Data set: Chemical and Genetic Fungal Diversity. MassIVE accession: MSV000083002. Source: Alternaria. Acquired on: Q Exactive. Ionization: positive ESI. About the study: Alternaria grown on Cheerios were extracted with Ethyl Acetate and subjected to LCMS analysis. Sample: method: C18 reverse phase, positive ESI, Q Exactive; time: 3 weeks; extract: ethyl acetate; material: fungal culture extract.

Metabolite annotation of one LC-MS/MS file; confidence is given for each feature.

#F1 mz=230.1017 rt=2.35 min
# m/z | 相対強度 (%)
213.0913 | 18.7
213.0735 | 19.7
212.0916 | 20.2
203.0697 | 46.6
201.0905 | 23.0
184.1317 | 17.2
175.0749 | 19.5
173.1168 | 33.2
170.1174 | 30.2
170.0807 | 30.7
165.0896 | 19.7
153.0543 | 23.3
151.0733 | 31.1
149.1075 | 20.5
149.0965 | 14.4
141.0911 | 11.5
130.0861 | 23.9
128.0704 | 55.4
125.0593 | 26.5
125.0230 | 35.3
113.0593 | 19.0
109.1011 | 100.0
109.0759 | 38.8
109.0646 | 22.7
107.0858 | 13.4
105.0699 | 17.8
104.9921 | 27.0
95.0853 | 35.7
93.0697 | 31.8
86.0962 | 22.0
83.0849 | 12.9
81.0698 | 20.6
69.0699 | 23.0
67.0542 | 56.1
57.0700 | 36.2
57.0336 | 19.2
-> Tentative composition C10H16NO5+.
Annotated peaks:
  212.0916 C10H14NO4+ (H2O lost)
  170.0807 C8H12NO3+ (C2H4O2 lost)
  153.0543 C8H9O3+ (C2H7NO2 lost)
  141.0911 C8H13O2+ (C2H3NO3 lost)
  130.0861 C6H12NO2+
  128.0704 C6H10NO2+
  125.0593 C7H9O2+
  125.0230 C6H5O3+
  113.0593 C6H9O2+
  109.1011 C8H13+
  109.0646 C7H9O+
  107.0858 C8H11+
  105.0699 C8H9+
  95.0853 C7H11+
  93.0697 C7H9+
  86.0962 C5H12N+
  83.0849 C6H11+
  81.0698 C6H9+
  69.0699 C5H9+
  67.0542 C5H7+
  57.0700 C4H9+
  57.0336 C3H5O+

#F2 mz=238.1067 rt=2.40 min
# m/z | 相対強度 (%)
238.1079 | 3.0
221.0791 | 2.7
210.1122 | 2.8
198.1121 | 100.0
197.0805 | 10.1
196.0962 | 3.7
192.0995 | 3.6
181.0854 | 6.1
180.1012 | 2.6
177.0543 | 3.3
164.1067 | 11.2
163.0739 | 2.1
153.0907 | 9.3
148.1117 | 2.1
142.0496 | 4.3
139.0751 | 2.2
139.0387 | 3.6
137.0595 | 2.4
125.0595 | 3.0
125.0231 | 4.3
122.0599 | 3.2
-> Composition C12H16NO4+; not identified further.
Annotated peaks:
  238.1079 C12H16NO4+ precursor
  197.0805 C10H13O4+ (C2H3N lost)
  181.0854 C10H13O3+ (C2H3NO lost)
  164.1067 C10H14NO+ (C2H2O3 lost)
  153.0907 C9H13O2+ (C3H3NO2 lost)
  142.0496 C6H8NO3+ (C6H8O lost)
  125.0231 C6H5O3+

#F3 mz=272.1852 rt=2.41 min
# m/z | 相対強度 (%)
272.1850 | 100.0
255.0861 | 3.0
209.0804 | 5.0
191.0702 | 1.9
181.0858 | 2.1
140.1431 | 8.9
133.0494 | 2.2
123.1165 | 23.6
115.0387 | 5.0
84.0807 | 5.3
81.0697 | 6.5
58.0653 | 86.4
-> Likely formula C14H25NO4 ([M+H]+, ion C14H26NO4+).
Annotated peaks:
  272.1850 C14H26NO4+ precursor
  140.1431 C9H18N+
  123.1165 C9H15+
  115.0387 C5H7O3+
  84.0807 C5H10N+
  81.0697 C6H9+
  58.0653 C3H8N+
Ranked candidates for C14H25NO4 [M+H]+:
  COC(=O)CCC(=O)OC1CC(C)(C)NC(C)(C)C1: 0.25
  CC1(C)CC(OC(=O)CCCC(=O)O)CC(C)(C)N1: 0.23
  CC(CC(=O)OC1CC(C)(C)NC(C)(C)C1)C(=O)O: 0.04
  other: 0.48

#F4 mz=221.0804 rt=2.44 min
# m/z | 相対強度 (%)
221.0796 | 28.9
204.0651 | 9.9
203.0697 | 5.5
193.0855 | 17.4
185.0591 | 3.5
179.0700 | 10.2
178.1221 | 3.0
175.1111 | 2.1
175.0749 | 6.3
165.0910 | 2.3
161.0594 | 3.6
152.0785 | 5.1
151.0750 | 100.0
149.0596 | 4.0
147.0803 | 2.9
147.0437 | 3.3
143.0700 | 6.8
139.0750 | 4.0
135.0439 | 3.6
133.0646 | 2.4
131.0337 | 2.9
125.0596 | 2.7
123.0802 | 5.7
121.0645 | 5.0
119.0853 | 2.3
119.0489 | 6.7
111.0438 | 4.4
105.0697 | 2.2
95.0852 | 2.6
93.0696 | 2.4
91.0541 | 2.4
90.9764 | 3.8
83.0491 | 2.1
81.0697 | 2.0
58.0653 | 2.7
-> Composition C12H13O4+; not identified further.
Annotated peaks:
  221.0796 C12H13O4+ precursor
  203.0697 C12H11O3+ (H2O lost)
  193.0855 C11H13O3+ (CO lost)
  179.0700 C10H11O3+ (C2H2O lost)
  175.0749 C11H11O2+ (CH2O2 lost)
  151.0750 C9H11O2+ (C3H2O2 lost)
  149.0596 C9H9O2+ (C3H4O2 lost)
  139.0750 C8H11O2+ (C4H2O2 lost)
  123.0802 C8H11O+ (C4H2O3 lost)
  121.0645 C8H9O+
  119.0489 C8H7O+
  111.0438 C6H7O2+

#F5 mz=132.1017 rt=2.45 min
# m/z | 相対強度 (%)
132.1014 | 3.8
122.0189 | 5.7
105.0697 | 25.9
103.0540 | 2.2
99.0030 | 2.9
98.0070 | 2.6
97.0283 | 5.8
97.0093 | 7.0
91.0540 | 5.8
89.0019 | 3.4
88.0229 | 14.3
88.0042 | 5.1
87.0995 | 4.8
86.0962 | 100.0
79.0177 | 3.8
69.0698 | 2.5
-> Likely formula C6H13NO2 ([M+H]+, ion C6H14NO2+).
Annotated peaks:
  132.1014 C6H14NO2+ precursor
  86.0962 C5H12N+ (CH2O2 lost)
Ranked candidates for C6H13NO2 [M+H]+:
  Leucine, CC(C)CC(N)C(=O)O: 0.25
  Isoleucine, CCC(C)C(N)C(=O)O: 0.08
  Norleucine, CCCCC(N)C(=O)O: 0.03
  other: 0.64

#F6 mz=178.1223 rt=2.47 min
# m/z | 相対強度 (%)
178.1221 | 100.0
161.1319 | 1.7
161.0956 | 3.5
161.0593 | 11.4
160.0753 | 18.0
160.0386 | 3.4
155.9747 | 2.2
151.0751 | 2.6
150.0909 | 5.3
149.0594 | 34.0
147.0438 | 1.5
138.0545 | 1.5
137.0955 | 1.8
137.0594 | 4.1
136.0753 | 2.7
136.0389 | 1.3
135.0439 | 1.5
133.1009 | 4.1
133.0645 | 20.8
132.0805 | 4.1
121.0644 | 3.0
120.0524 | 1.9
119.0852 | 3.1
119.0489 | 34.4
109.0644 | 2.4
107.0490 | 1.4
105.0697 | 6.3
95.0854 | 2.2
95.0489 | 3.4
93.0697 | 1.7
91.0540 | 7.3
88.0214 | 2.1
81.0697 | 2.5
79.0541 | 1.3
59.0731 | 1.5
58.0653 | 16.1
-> Composition C11H16NO+; not identified further.
Annotated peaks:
  178.1221 C11H16NO+ precursor
  161.0956 C11H13O+ (NH3 lost)
  150.0909 C9H12NO+ (C2H4 lost)
  137.0955 C9H13O+ (C2H3N lost)
  136.0753 C8H10NO+ (C3H6 lost)
  133.1009 C10H13+ (CH3NO lost)
  133.0645 C9H9O+ (C2H7N lost)
  132.0805 C9H10N+ (C2H6O lost)
  121.0644 C8H9O+ (C3H7N lost)
  119.0852 C9H11+ (C2H5NO lost)
  119.0489 C8H7O+ (C3H9N lost)
  109.0644 C7H9O+ (C4H7N lost)
  107.0490 C7H7O+ (C4H9N lost)
  105.0697 C8H9+ (C3H7NO lost)
  95.0854 C7H11+ (C4H5NO lost)
  95.0489 C6H7O+ (C5H9N lost)
  93.0697 C7H9+ (C4H7NO lost)
  91.0540 C7H7+ (C4H9NO lost)
  81.0697 C6H9+ (C5H7NO lost)
  58.0653 C3H8N+
Ranked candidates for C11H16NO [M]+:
  (2-formylphenyl)methyl-trimethylazanium, C[N+](C)(C)Cc1ccccc1C=O: 0.25
  trimethyl(phenacyl)azanium, C[N+](C)(C)CC(=O)c1ccccc1: 0.04
  (3-formylphenyl)methyl-trimethylazanium, C[N+](C)(C)Cc1cccc(C=O)c1: 0.03
  other: 0.68

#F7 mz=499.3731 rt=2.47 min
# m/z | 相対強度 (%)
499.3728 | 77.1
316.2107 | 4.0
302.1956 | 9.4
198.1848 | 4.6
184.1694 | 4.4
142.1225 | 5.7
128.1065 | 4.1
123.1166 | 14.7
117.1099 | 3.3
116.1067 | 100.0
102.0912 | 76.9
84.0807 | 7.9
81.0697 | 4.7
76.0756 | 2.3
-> Likely formula C27H50N2O6 ([M+H]+, ion C27H51N2O6+).
Annotated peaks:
  499.3728 C27H51N2O6+ precursor
  302.1956 C15H28NO5+
  198.1848 C12H24NO+
  184.1694 C11H22NO+
  142.1225 C8H16NO+
  128.1065 C7H14NO+
  123.1166 C9H15+
  116.1067 C6H14NO+
  102.0912 C5H12NO+
  84.0807 C5H10N+
  81.0697 C6H9+

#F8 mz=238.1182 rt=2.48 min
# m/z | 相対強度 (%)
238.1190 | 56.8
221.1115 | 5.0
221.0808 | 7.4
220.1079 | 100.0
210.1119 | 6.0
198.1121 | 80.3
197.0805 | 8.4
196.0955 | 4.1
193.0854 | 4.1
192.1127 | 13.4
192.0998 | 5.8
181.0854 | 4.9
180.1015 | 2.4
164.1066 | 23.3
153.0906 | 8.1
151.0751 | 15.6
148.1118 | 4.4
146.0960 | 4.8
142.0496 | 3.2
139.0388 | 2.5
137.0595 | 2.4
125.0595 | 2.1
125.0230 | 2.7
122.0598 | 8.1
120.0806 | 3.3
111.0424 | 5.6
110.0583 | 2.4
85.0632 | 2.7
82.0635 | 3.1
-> Tentative composition C11H16N3O3+.
Annotated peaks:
  238.1190 C11H16N3O3+ precursor
  220.1079 C11H14N3O2+ (H2O lost)
  198.1121 C10H16NO3+ (CN2 lost)
  196.0955 C10H14NO3+ (CH2N2 lost)
  192.1127 C10H14N3O+ (CH2O2 lost)
  181.0854 C10H13O3+ (CH3N3 lost)
  164.1066 C10H14NO+ (CH2N2O2 lost)
  153.0906 C9H13O2+ (C2H3N3O lost)
  151.0751 C9H11O2+ (C2H5N3O lost)
  148.1118 C10H14N+ (CH2N2O3 lost)
  146.0960 C10H12N+ (CH4N2O3 lost)
  122.0598 C7H8NO+
